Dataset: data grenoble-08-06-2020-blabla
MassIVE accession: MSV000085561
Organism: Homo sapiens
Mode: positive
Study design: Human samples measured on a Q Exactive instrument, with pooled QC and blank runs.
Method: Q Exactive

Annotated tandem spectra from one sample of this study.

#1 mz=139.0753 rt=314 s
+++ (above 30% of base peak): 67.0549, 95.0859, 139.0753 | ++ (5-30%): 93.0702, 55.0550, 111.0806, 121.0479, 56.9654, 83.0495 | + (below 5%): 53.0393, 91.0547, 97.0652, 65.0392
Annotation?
Ion formula C8H11O2+; adduct and structure open. (p = 0.99).
Annotated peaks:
53.0393 C4H5+ loss of C4H6O2
55.0550 C4H7+ loss of C4H4O2
67.0549 C5H7+ loss of C3H4O2
83.0495 C5H7O+ loss of C3H4O
93.0702 C7H9+ loss of CH2O2
95.0859 C7H11+ loss of CO2
111.0806 C7H11O+ loss of CO
139.0753 C8H11O2+ precursor

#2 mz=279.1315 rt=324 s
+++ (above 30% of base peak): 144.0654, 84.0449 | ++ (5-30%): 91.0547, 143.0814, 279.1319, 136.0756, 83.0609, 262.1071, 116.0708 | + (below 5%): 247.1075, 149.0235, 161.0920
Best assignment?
Ion formula C12H20N2NaO4+; adduct and structure open. This ion alone may not settle the call. (p = 0.97).
Annotated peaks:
83.0609 C4H7N2+
84.0449 C4H6NO+
91.0547 C7H7+
116.0708 C5H10NO2+
136.0756 C8H10NO+
143.0814 C6H11N2O2+
144.0654 C6H10NO3+
279.1319 C12H20N2NaO4+ precursor

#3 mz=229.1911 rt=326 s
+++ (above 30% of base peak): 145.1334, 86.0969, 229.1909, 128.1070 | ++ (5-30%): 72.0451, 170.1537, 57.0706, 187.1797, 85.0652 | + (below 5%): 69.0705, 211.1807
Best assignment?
Likely formula C12H24N2O2 ([M+H]+, ion C12H25N2O2+). (p = 0.99).
Annotated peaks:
57.0706 C4H9+
72.0451 C3H6NO+
85.0652 C5H9O+
86.0969 C5H12N+
128.1070 C7H14NO+
145.1334 C7H17N2O+ loss of C5H8O
170.1537 C10H20NO+ loss of C2H5NO
229.1909 C12H25N2O2+ precursor
Ranked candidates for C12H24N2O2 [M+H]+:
CCCCC(=O)NCCCCCNC(C)=O (in silico): 16%
CC(=O)NCCCCCNC(=O)CC(C)C (in silico): 7%
something else: 77%

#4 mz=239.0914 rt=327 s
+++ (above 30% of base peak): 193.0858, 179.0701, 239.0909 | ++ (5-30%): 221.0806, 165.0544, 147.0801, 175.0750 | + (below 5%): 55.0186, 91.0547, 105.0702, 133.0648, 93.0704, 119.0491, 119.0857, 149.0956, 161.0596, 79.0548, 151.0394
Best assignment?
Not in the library, but it fragments like 7,8-dihydroxy-3,5,7-trimethyl-8H-isochromen-6-one (CC1=CC2=C(C)C(=O)C(C)(O)C(O)C2=CO1) offset by +15.9949 = +O. (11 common, 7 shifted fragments) Formula C12H14O5, [M+H]+. The link is tentative.
Annotated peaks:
55.0186 C3H3O+
79.0548 C6H7+
91.0547 C7H7+
93.0704 C7H9+
105.0702 C8H9+
119.0491 C8H7O+
119.0857 C9H11+
133.0648 C9H9O+
147.0801 C10H11O+ loss of C2H4O4
149.0956 C10H13O+ loss of C2H2O4
161.0596 C10H9O2+ loss of C2H6O3
175.0750 C11H11O2+ loss of CH2O2 + H2O
179.0701 C10H11O3+ loss of C2H4O2
193.0858 C11H13O3+ loss of CH2O2
221.0806 C12H13O4+ loss of H2O
239.0909 C12H15O5+ precursor

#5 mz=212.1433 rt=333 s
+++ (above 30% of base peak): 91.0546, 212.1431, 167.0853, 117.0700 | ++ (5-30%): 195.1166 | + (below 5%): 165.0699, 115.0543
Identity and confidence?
Ion formula C15H18N+; adduct and structure open. Class: Benzene and substituted derivatives. (p = 1.00).
Annotated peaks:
91.0546 C7H7+
117.0700 C9H9+ loss of C6H9N
167.0853 C13H11+ loss of C2H7N
195.1166 C15H15+ loss of NH3
212.1431 C15H18N+ precursor

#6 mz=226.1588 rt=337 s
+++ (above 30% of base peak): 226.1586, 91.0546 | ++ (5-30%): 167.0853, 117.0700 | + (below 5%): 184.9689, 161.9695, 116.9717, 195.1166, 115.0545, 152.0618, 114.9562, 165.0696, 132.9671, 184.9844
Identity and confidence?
Ion formula C16H20N+; adduct and structure open. (p = 1.00).
Annotated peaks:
91.0546 C7H7+
117.0700 C9H9+
167.0853 C13H11+ loss of C3H9N
195.1166 C15H15+ loss of CH5N
226.1586 C16H20N+ precursor

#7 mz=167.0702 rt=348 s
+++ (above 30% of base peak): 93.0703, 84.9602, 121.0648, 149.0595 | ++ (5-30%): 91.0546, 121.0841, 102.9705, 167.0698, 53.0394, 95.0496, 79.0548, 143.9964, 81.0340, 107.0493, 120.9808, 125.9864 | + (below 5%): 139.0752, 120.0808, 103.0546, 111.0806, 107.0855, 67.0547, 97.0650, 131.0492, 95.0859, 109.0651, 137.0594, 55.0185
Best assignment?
Ion formula C9H11O3+; adduct and structure open. Possibly formed in the source. (p = 0.99).
Annotated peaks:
53.0394 C4H5+
79.0548 C6H7+ loss of C3H4O3
81.0340 C5H5O+ loss of C4H6O2
91.0546 C7H7+ loss of C2H4O3
93.0703 C7H9+ loss of C2H2O3
95.0496 C6H7O+ loss of C3H4O2
107.0493 C7H7O+ loss of C2H4O2
121.0648 C8H9O+ loss of CH2O2
149.0595 C9H9O2+ loss of H2O
167.0698 C9H11O3+ precursor

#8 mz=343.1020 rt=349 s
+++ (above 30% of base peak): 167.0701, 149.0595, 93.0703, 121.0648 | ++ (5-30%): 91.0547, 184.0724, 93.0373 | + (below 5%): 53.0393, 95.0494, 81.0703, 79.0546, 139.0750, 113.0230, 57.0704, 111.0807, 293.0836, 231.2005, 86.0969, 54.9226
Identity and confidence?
Ion formula C15H19O9+; adduct and structure open. (p = 0.93).
Annotated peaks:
53.0393 C4H5+
79.0546 C6H7+
81.0703 C6H9+
91.0547 C7H7+
93.0703 C7H9+
95.0494 C6H7O+
121.0648 C8H9O+
149.0595 C9H9O2+
167.0701 C9H11O3+

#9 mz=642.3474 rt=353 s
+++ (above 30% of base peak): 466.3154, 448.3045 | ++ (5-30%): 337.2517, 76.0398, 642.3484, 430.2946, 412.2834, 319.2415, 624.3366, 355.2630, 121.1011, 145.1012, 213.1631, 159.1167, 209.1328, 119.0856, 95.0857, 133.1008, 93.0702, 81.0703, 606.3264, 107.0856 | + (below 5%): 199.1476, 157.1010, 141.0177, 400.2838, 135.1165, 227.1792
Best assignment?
Likely formula C32H51NO12 ([M+H]+, ion C32H52NO12+). (p = 0.97).
Annotated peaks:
76.0398 C2H6NO2+
81.0703 C6H9+
93.0702 C7H9+
95.0857 C7H11+
107.0856 C8H11+
119.0856 C9H11+
121.1011 C9H13+
133.1008 C10H13+
135.1165 C10H15+
141.0177 C6H5O4+
145.1012 C11H13+
157.1010 C12H13+
159.1167 C12H15+
209.1328 C16H17+
227.1792 C17H23+
355.2630 C24H35O2+
412.2834 C23H40O6+•
642.3484 C32H52NO12+ precursor
Ranked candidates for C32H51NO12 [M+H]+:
CC(CCC(=O)NCC(=O)O)C1CCC2C3C(O)CC4CC(OC5OC(C(=O)O)C(O)C(O)C5O)CCC4(C)C3CC(O)C12C: 7%
CC(CCC(=O)NCC(=O)O)C1CCC2C3CCC4CC(OC5OC(C(=O)O)C(O)C(O)C5O)CC(O)C4(C)C3CC(O)C12C: 6%
CC(CCC(=O)NCC(=O)O)C1CCC2C3C(OC4OC(C(=O)O)C(O)C(O)C4O)C(O)C4CC(O)CCC4(C)C3CCC12C (in silico): 4%
CC(CCC(=O)NCC(=O)O)C1CCC2C3C(O)C(OC4OC(C(=O)O)C(O)C(O)C4O)C4CC(O)CCC4(C)C3CCC12C (in silico): 4%
something else: 79%

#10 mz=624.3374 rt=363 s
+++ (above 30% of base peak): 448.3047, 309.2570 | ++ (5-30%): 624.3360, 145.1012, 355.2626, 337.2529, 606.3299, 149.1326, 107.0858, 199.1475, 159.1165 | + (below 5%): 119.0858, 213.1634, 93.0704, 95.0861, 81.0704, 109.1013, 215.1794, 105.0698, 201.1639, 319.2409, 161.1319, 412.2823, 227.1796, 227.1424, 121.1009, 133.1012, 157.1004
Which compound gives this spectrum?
Likely formula C32H49NO11 ([M+H]+, ion C32H50NO11+). Class: Steroids and steroid derivatives. (p = 0.90).
Annotated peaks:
81.0704 C6H9+
93.0704 C7H9+
95.0861 C7H11+
105.0698 C8H9+
107.0858 C8H11+
109.1013 C8H13+
119.0858 C9H11+
145.1012 C11H13+
149.1326 C11H17+
159.1165 C12H15+
201.1639 C15H21+
213.1634 C16H21+
215.1794 C16H23+
337.2529 C24H33O+
606.3299 C32H48NO10+ loss of H2O
624.3360 C32H50NO11+ precursor

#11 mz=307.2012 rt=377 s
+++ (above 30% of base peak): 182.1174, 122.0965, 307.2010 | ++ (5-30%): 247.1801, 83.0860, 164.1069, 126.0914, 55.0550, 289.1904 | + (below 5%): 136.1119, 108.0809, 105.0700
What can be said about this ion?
Tentative composition C17H27N2O3+. (p = 0.51).
Annotated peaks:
55.0550 C4H7+
83.0860 C6H11+
122.0965 C8H12N+
126.0914 C7H12NO+
164.1069 C10H14NO+
182.1174 C10H16NO2+
307.2010 C17H27N2O3+ precursor

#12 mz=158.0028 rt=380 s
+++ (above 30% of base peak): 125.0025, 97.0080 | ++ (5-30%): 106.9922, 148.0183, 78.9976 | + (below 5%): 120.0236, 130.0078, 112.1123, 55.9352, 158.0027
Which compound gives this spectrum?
No annotation.

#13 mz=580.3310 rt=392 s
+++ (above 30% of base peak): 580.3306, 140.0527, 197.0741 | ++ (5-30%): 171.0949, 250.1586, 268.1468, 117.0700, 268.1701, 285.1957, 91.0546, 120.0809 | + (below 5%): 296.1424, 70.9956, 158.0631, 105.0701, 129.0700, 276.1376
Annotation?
Ion formula C32H46N5O3S+; adduct and structure open. (p = 0.97).
Annotated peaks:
70.9956 C3H3S+
91.0546 C7H7+
117.0700 C9H9+
120.0809 C8H10N+
140.0527 C7H10NS+
171.0949 C8H15N2S+
197.0741 C9H13N2OS+
250.1586 C10H24N3O2S+
268.1468 C18H20O2+•
285.1957 C16H23N5+•
296.1424 C14H22N3O2S+
580.3306 C32H46N5O3S+ precursor

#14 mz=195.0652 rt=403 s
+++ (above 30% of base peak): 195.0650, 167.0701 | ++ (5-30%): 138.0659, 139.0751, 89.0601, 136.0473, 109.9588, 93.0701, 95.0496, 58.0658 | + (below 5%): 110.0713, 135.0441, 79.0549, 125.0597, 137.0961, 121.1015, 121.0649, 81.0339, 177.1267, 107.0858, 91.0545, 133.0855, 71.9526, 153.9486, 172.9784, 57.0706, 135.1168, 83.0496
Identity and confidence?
Ion formula C10H11O4+; adduct and structure open. (p = 0.98).
Annotated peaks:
79.0549 C6H7+
81.0339 C5H5O+
93.0701 C7H9+
95.0496 C6H7O+
107.0858 C8H11+ loss of C2O4
121.0649 C8H9O+ loss of C2H2O3
125.0597 C7H9O2+ loss of C3H2O2
135.0441 C8H7O2+ loss of C2H4O2
139.0751 C8H11O2+ loss of C2O2
167.0701 C9H11O3+ loss of CO
195.0650 C10H11O4+ precursor

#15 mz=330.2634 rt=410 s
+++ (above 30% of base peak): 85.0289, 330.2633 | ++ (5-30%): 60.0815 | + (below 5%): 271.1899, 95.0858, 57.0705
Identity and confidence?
CAR 11:0, C18H35NO4, [M+H]+; acylcarnitine by its class-specific fragments.
Annotated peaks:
60.0815 C3H10N+
85.0289 C4H5O2+
330.2633 C18H36NO4+ precursor

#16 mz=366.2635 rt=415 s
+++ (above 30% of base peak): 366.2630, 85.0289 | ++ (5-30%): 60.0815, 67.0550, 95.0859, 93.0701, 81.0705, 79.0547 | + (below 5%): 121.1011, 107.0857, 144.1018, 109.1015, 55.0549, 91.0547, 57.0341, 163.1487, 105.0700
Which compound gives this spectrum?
Ion formula C21H36NO4+; adduct and structure open. (p = 1.00).
Annotated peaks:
60.0815 C3H10N+
67.0550 C5H7+
79.0547 C6H7+
81.0705 C6H9+
85.0289 C4H5O2+
93.0701 C7H9+
95.0859 C7H11+
107.0857 C8H11+
121.1011 C9H13+
366.2630 C21H36NO4+ precursor

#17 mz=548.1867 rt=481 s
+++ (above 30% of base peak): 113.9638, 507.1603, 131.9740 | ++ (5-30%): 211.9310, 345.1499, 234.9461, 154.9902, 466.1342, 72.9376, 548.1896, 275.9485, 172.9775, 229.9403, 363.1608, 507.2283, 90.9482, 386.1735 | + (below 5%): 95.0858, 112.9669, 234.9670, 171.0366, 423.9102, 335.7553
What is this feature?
Unknown.

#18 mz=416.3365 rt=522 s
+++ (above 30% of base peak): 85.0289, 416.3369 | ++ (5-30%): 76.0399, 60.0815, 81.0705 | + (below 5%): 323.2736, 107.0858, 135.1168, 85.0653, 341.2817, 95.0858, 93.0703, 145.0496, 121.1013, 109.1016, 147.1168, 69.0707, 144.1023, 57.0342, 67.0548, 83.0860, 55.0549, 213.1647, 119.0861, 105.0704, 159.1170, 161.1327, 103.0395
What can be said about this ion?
acylcarnitine; CAR 16:0;O; C23H45NO5; [M+H]+.
Annotated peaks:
60.0815 C3H10N+
76.0399 C2H6NO2+
81.0705 C6H9+
85.0289 C4H5O2+
107.0858 C8H11+
135.1168 C10H15+
416.3369 C23H46NO5+ precursor

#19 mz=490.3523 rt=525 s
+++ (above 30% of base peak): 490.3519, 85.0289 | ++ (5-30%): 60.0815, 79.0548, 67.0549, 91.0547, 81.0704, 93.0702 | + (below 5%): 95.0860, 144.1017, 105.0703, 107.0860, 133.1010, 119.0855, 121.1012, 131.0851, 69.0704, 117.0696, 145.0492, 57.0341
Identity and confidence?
Ion formula C29H48NO5+; adduct and structure open. (p = 1.00).
Annotated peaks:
60.0815 C3H10N+
67.0549 C5H7+
79.0548 C6H7+
81.0704 C6H9+
85.0289 C4H5O2+
91.0547 C7H7+
93.0702 C7H9+
95.0860 C7H11+
105.0703 C8H9+
144.1017 C7H14NO2+
490.3519 C29H48NO5+ precursor

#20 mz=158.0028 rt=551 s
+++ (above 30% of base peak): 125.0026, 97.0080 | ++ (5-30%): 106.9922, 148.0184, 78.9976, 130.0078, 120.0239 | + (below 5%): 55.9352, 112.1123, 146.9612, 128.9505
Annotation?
No confident match or formula.
